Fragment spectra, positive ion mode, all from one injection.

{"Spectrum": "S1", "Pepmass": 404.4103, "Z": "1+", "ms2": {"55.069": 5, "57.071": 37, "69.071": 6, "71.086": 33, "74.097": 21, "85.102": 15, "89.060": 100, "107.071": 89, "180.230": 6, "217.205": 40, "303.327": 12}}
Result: Ion formula C24H54NO3+; adduct and structure open. (p = 0.92). Eluted at 11.9 min.
Peak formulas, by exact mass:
m/z 57.071 C4H9+
m/z 69.071 C5H9+
m/z 71.086 C5H11+
m/z 85.102 C6H13+
m/z 107.071 C4H11O3+

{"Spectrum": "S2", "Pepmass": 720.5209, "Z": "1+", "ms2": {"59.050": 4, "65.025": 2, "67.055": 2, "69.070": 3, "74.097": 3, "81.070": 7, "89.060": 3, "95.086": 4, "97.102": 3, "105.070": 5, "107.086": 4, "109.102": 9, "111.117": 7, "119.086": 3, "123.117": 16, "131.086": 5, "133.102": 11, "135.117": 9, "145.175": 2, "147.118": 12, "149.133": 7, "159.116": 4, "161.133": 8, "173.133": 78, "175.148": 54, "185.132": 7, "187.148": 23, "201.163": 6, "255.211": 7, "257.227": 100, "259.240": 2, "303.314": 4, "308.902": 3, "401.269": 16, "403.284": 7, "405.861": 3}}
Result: C45H70NO6+; most likely C45H66O6 as [M+NH4]+. No structure assigned. Class: Prenol lipids. (p = 0.93). Eluted at 12.0 min.
Peak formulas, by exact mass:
m/z 59.050 C3H7O+
m/z 81.070 C6H9+
m/z 95.086 C7H11+
m/z 105.070 C8H9+
m/z 107.086 C8H11+
m/z 109.102 C8H13+
m/z 111.117 C8H15+
m/z 123.117 C9H15+
m/z 131.086 C10H11+
m/z 133.102 C10H13+
m/z 135.117 C10H15+
m/z 147.118 C11H15+
m/z 149.133 C11H17+
m/z 161.133 C12H17+
m/z 173.133 C13H17+
m/z 175.148 C13H19+
m/z 185.132 C14H17+
m/z 187.148 C14H19+
m/z 201.163 C15H21+
m/z 255.211 C19H27+
m/z 257.227 C19H29+
m/z 401.269 C25H37O4+
m/z 403.284 C25H39O4+

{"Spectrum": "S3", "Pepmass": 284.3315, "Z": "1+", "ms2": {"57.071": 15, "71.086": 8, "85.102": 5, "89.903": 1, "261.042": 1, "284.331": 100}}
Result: Ion formula C19H42N+; adduct and structure open. Class: Organonitrogen compounds. (p = 1.00). Eluted at 11.9 min.
Peak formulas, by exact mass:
m/z 57.071 C4H9+
m/z 71.086 C5H11+
m/z 85.102 C6H13+
m/z 284.331 C19H42N+ precursor

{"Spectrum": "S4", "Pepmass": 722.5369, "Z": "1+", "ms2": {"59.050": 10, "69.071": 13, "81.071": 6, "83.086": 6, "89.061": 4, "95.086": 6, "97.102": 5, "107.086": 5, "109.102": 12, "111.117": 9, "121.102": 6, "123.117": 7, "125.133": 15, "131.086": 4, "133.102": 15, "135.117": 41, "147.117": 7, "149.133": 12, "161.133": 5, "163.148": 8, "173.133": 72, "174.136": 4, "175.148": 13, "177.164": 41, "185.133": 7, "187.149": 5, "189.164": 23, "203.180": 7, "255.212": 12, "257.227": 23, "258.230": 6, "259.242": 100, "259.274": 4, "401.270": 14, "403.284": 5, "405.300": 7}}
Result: C45H72NO6+; most likely C45H68O6 as [M+NH4]+. No structure assigned. (p = 0.97). Eluted at 12.2 min.
Peak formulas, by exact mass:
m/z 59.050 C3H7O+
m/z 69.071 C5H9+
m/z 81.071 C6H9+
m/z 83.086 C6H11+
m/z 95.086 C7H11+
m/z 97.102 C7H13+
m/z 107.086 C8H11+
m/z 109.102 C8H13+
m/z 111.117 C8H15+
m/z 121.102 C9H13+
m/z 123.117 C9H15+
m/z 125.133 C9H17+
m/z 131.086 C10H11+
m/z 133.102 C10H13+
m/z 135.117 C10H15+
m/z 147.117 C11H15+
m/z 149.133 C11H17+
m/z 161.133 C12H17+
m/z 163.148 C12H19+
m/z 173.133 C13H17+
m/z 175.148 C13H19+
m/z 177.164 C13H21+
m/z 185.133 C14H17+
m/z 187.149 C14H19+
m/z 189.164 C14H21+
m/z 203.180 C15H23+
m/z 255.212 C19H27+
m/z 257.227 C19H29+
m/z 259.242 C19H31+
m/z 401.270 C25H37O4+
m/z 403.284 C25H39O4+
m/z 405.300 C25H41O4+
Chance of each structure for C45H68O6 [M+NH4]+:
CC(C)c1ccc2c(c1)CCC1C(C)(C(=O)OCC(CO)(CO)COC(=O)C3(C)CCCC4(C)C5CCC(C(C)C)C=C5CCC34)CCCC21C (in silico): 0.08
CC(C)C1=CC2=CCC3C(C)(C(=O)OCCOCCOCOC(=O)C4(C)CCCC5(C)C6CCC(C(C)C)=CC6=CCC45)CCCC3(C)C2CC1: 0.03
something else: 0.89

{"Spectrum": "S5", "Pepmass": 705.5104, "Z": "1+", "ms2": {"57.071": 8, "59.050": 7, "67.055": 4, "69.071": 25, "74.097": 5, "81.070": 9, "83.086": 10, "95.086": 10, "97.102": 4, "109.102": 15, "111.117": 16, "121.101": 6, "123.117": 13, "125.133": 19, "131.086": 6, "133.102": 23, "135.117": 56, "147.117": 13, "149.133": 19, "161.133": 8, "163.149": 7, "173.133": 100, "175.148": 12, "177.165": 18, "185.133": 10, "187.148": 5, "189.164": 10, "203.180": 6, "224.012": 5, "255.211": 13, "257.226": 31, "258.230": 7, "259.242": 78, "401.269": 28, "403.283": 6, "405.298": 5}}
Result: C45H69O6+; most likely C45H68O6 as [M+H]+. No structure assigned. Class: Prenol lipids. (p = 0.92). Eluted at 12.2 min.
Peak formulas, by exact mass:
m/z 57.071 C4H9+
m/z 59.050 C3H7O+
m/z 69.071 C5H9+
m/z 81.070 C6H9+
m/z 83.086 C6H11+
m/z 95.086 C7H11+
m/z 109.102 C8H13+
m/z 111.117 C8H15+
m/z 121.101 C9H13+
m/z 123.117 C9H15+
m/z 125.133 C9H17+
m/z 131.086 C10H11+
m/z 133.102 C10H13+
m/z 135.117 C10H15+
m/z 147.117 C11H15+
m/z 149.133 C11H17+
m/z 161.133 C12H17+
m/z 163.149 C12H19+
m/z 173.133 C13H17+
m/z 175.148 C13H19+
m/z 177.165 C13H21+
m/z 185.133 C14H17+
m/z 187.148 C14H19+
m/z 189.164 C14H21+
m/z 203.180 C15H23+
m/z 255.211 C19H27+
m/z 257.226 C19H29+
m/z 259.242 C19H31+
m/z 401.269 C25H37O4+
Chance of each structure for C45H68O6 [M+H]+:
CC(C)c1ccc2c(c1)CCC1C(C)(C(=O)OCC(CO)(CO)COC(=O)C3(C)CCCC4(C)C5CCC(C(C)C)C=C5CCC34)CCCC21C (in silico): 0.08
CC(C)C1=CC2=CCC3C(C)(C(=O)OCCOCCOCOC(=O)C4(C)CCCC5(C)C6CCC(C(C)C)=CC6=CCC45)CCCC3(C)C2CC1: 0.05
something else: 0.87

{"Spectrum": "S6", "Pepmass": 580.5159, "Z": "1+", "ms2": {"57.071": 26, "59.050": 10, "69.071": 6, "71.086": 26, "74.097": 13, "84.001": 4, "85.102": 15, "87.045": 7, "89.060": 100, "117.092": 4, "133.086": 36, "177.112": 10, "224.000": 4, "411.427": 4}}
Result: C32H70NO7+; most likely C32H66O7 as [M+NH4]+. No structure assigned. Class: Organooxygen compounds. (p = 0.91). Eluted at 12.0 min.
Peak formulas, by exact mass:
m/z 57.071 C4H9+
m/z 59.050 C3H7O+
m/z 69.071 C5H9+
m/z 71.086 C5H11+
m/z 85.102 C6H13+
m/z 87.045 C4H7O2+
m/z 117.092 C6H13O2+
Chance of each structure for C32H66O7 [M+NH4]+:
CCCCCCCCCCCCCCCCCCCCOCCOCCOCCOCCOCCOCCO (in silico): 0.17
CCCCCCCCCCOCCOCCOCCOCCOCCOCCOCCCCCCCCCC: 0.04
something else: 0.79

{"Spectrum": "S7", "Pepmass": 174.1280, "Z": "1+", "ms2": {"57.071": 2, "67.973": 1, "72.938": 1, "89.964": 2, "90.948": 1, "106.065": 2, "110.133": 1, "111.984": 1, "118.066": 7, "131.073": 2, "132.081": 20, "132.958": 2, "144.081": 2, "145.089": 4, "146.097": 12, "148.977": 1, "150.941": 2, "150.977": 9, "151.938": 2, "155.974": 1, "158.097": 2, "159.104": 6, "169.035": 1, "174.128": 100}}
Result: C12H16N+; most likely C12H15N as [M+H]+. No structure assigned. (p = 0.91). Eluted at 12.1 min.
Peak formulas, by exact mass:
m/z 57.071 C4H9+
m/z 106.065 C7H8N+
m/z 118.066 C8H8N+
m/z 132.081 C9H10N+
m/z 144.081 C10H10N+
m/z 145.089 C10H11N+•
m/z 146.097 C10H12N+
m/z 158.097 C11H12N+
m/z 159.104 C11H13N+•
m/z 174.128 C12H16N+ precursor
Chance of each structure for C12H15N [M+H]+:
2,2,4-Trimethyl-1,2-dihydroquinoline, CC1=CC(C)(C)Nc2ccccc21: 0.39
3-ethyl-2,3-dihydro-1H-1-benzazepine, CCC1C=Cc2ccccc2NC1: 0.04
something else: 0.57

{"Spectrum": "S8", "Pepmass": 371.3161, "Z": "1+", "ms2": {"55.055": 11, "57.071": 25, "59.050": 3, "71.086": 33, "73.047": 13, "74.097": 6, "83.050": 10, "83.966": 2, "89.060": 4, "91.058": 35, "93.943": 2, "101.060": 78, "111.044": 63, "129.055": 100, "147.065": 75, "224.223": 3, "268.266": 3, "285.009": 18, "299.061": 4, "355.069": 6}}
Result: Tentative: Di(2-ethylhexyl) adipate (C22H42O4, [M+H]+), CCCCC(CC)COC(=O)CCCCC(=O)OCC(CC)CCCC, or a close isomer. Class: Fatty Acyls. Eluted at 12.0 min.
Peak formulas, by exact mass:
m/z 55.055 C4H7+
m/z 57.071 C4H9+
m/z 71.086 C5H11+
m/z 83.050 C5H7O+
m/z 101.060 C5H9O2+
m/z 111.044 C6H7O2+
m/z 129.055 C6H9O3+
m/z 147.065 C6H11O4+

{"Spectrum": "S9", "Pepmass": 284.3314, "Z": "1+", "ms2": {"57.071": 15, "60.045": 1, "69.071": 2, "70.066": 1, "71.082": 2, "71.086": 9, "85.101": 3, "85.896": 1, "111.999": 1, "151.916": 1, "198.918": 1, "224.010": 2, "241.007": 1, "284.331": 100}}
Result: Ion formula C19H42N+; adduct and structure open. Class: Organonitrogen compounds. (p = 0.99). Eluted at 12.2 min.
Peak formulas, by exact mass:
m/z 57.071 C4H9+
m/z 69.071 C5H9+
m/z 71.086 C5H11+
m/z 85.101 C6H13+
m/z 284.331 C19H42N+ precursor

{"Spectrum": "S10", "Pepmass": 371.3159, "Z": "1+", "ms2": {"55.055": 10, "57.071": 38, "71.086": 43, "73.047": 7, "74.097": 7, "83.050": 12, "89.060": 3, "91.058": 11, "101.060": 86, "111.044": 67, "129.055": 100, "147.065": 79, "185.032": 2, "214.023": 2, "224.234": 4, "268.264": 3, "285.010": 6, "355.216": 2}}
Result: Level 2: Di(2-ethylhexyl) adipate | C22H42O4 | [M+H]+ | CCCCC(CC)COC(=O)CCCCC(=O)OCC(CC)CCCC. Belongs to Lipids and lipid-like molecules > Fatty Acyls. Eluted at 12.1 min.
Peak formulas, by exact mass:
m/z 55.055 C4H7+
m/z 57.071 C4H9+ (piece *CCCC)
m/z 71.086 C5H11+
m/z 83.050 C5H7O+
m/z 101.060 C5H9O2+
m/z 111.044 C6H7O2+
m/z 129.055 C6H9O3+
m/z 147.065 C6H11O4+

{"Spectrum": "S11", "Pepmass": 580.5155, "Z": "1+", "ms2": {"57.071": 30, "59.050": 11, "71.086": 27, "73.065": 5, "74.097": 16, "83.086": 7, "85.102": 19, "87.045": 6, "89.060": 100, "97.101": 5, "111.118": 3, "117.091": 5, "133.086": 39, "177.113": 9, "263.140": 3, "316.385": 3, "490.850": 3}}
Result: C32H70NO7+; most likely C32H66O7 as [M+NH4]+. No structure assigned. Class: Organooxygen compounds. (p = 0.92). Eluted at 12.2 min.
Peak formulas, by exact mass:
m/z 57.071 C4H9+
m/z 59.050 C3H7O+
m/z 71.086 C5H11+
m/z 73.065 C4H9O+
m/z 83.086 C6H11+
m/z 85.102 C6H13+
m/z 87.045 C4H7O2+
m/z 97.101 C7H13+
m/z 117.091 C6H13O2+
Chance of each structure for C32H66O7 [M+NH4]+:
CCCCCCCCCCCCCCCCCCCCOCCOCCOCCOCCOCCOCCO (in silico): 0.17
CCCCCCCCCCOCCOCCOCCOCCOCCOCCOCCCCCCCCCC: 0.04
something else: 0.79

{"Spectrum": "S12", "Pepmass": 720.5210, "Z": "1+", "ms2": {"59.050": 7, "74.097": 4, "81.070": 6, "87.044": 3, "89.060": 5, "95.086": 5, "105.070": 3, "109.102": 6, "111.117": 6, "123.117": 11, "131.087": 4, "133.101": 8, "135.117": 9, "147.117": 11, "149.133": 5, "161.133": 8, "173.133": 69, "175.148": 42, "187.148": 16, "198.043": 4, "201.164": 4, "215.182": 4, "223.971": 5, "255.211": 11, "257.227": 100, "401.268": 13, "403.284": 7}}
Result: C45H70NO6+; most likely C45H66O6 as [M+NH4]+. No structure assigned. Class: Prenol lipids. (p = 0.93). Eluted at 11.8 min.
Peak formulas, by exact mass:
m/z 59.050 C3H7O+
m/z 81.070 C6H9+
m/z 95.086 C7H11+
m/z 109.102 C8H13+
m/z 111.117 C8H15+
m/z 123.117 C9H15+
m/z 133.101 C10H13+
m/z 135.117 C10H15+
m/z 147.117 C11H15+
m/z 149.133 C11H17+
m/z 161.133 C12H17+
m/z 173.133 C13H17+
m/z 175.148 C13H19+
m/z 187.148 C14H19+
m/z 201.164 C15H21+
m/z 255.211 C19H27+
m/z 257.227 C19H29+
m/z 401.268 C25H37O4+
m/z 403.284 C25H39O4+

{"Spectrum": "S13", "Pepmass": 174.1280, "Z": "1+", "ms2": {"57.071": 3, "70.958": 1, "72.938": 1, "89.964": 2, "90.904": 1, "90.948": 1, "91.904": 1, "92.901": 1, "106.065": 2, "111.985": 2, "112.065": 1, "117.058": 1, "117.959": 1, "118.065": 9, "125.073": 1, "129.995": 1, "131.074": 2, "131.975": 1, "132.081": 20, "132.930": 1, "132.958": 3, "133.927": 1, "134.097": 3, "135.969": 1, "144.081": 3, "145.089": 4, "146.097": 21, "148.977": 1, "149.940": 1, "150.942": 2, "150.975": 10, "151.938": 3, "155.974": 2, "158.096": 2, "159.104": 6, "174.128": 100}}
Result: C12H16N+; most likely C12H15N as [M+H]+. No structure assigned. (p = 0.94). Eluted at 12.0 min.
Peak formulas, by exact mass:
m/z 57.071 C4H9+
m/z 106.065 C7H8N+
m/z 118.065 C8H8N+
m/z 131.074 C9H9N+•
m/z 132.081 C9H10N+
m/z 134.097 C9H12N+
m/z 144.081 C10H10N+
m/z 145.089 C10H11N+•
m/z 146.097 C10H12N+
m/z 158.096 C11H12N+
m/z 159.104 C11H13N+•
m/z 174.128 C12H16N+ precursor
Chance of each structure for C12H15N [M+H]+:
2,2,4-Trimethyl-1,2-dihydroquinoline, CC1=CC(C)(C)Nc2ccccc21: 0.19
Julolidine, c1cc2c3c(c1)CCCN3CCC2: 0.13
3-ethyl-2,3-dihydro-1H-1-benzazepine, CCC1C=Cc2ccccc2NC1: 0.04
something else: 0.64

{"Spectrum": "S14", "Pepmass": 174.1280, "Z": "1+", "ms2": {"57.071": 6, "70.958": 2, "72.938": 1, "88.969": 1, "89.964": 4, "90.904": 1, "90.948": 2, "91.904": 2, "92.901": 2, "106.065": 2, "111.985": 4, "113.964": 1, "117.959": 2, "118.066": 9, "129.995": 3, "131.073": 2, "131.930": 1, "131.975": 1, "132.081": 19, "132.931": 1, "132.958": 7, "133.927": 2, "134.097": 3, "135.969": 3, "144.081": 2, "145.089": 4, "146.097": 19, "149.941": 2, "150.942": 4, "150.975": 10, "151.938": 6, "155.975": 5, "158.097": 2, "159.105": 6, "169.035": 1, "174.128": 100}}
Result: C12H16N+; most likely C12H15N as [M+H]+. No structure assigned. (p = 0.90). Eluted at 11.9 min.
Peak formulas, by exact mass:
m/z 57.071 C4H9+
m/z 106.065 C7H8N+
m/z 118.066 C8H8N+
m/z 132.081 C9H10N+
m/z 134.097 C9H12N+
m/z 144.081 C10H10N+
m/z 145.089 C10H11N+•
m/z 146.097 C10H12N+
m/z 158.097 C11H12N+
m/z 159.105 C11H13N+•
m/z 174.128 C12H16N+ precursor
Chance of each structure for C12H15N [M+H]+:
2,2,4-Trimethyl-1,2-dihydroquinoline, CC1=CC(C)(C)Nc2ccccc21: 0.26
Julolidine, c1cc2c3c(c1)CCCN3CCC2: 0.08
8-(prop-2-en-1-yl)-1,2,3,4-tetrahydroquinoline, C=CCc1cccc2c1NCCC2: 0.03
something else: 0.63

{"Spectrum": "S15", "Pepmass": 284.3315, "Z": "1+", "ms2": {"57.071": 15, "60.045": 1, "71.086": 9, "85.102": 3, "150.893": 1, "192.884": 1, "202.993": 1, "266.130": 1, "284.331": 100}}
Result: Ion formula C19H42N+; adduct and structure open. Class: Organonitrogen compounds. (p = 1.00). Eluted at 12.0 min.
Peak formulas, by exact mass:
m/z 57.071 C4H9+
m/z 71.086 C5H11+
m/z 85.102 C6H13+
m/z 284.331 C19H42N+ precursor

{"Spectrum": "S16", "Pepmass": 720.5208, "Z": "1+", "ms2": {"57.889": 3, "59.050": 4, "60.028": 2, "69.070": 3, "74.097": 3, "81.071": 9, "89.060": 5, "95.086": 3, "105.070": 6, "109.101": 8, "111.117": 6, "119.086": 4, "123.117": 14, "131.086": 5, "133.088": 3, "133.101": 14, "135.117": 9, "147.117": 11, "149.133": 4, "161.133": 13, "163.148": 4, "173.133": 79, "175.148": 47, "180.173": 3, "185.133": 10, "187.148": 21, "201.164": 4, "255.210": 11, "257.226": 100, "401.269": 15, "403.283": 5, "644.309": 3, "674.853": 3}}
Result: C45H70NO6+; most likely C45H66O6 as [M+NH4]+. No structure assigned. Class: Prenol lipids. (p = 0.93). Eluted at 12.0 min.
Peak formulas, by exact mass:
m/z 81.071 C6H9+
m/z 105.070 C8H9+
m/z 109.101 C8H13+
m/z 111.117 C8H15+
m/z 123.117 C9H15+
m/z 131.086 C10H11+
m/z 133.101 C10H13+
m/z 135.117 C10H15+
m/z 147.117 C11H15+
m/z 149.133 C11H17+
m/z 161.133 C12H17+
m/z 173.133 C13H17+
m/z 175.148 C13H19+
m/z 185.133 C14H17+
m/z 187.148 C14H19+
m/z 255.210 C19H27+
m/z 257.226 C19H29+
m/z 401.269 C25H37O4+

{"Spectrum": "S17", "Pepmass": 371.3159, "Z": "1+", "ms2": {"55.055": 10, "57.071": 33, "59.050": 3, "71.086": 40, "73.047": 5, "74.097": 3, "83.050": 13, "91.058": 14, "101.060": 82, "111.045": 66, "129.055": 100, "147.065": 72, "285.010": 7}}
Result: Level 2: Di(2-ethylhexyl) adipate | C22H42O4 | [M+H]+ | CCCCC(CC)COC(=O)CCCCC(=O)OCC(CC)CCCC. Compound class: Lipids and lipid-like molecules > Fatty Acyls. Eluted at 12.3 min.
Peak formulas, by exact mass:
m/z 55.055 C4H7+
m/z 57.071 C4H9+ (piece *CCCC)
m/z 71.086 C5H11+
m/z 83.050 C5H7O+
m/z 101.060 C5H9O2+
m/z 111.045 C6H7O2+
m/z 129.055 C6H9O3+
m/z 147.065 C6H11O4+

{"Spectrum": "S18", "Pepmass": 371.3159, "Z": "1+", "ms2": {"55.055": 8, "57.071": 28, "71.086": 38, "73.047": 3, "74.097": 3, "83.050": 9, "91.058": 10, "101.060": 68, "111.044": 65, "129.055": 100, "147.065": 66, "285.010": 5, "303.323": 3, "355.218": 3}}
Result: Putatively Di(2-ethylhexyl) adipate (C22H42O4, [M+H]+): CCCCC(CC)COC(=O)CCCCC(=O)OCC(CC)CCCC. Eluted at 12.2 min.
Peak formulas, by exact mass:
m/z 55.055 C4H7+
m/z 57.071 C4H9+ (piece *CCCC)
m/z 71.086 C5H11+
m/z 83.050 C5H7O+
m/z 101.060 C5H9O2+
m/z 111.044 C6H7O2+
m/z 129.055 C6H9O3+
m/z 147.065 C6H11O4+

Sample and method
Acquired on: Q Exactive HF
Study design: Method validation of native metabolomics, where chymotrypsin is infused post-column to detect protein-small molecule binding. Runs include a cyanobacterial crude extract, blanks, QC and standards or purified compounds tested for binding.
Sample: run type: blank
Dataset: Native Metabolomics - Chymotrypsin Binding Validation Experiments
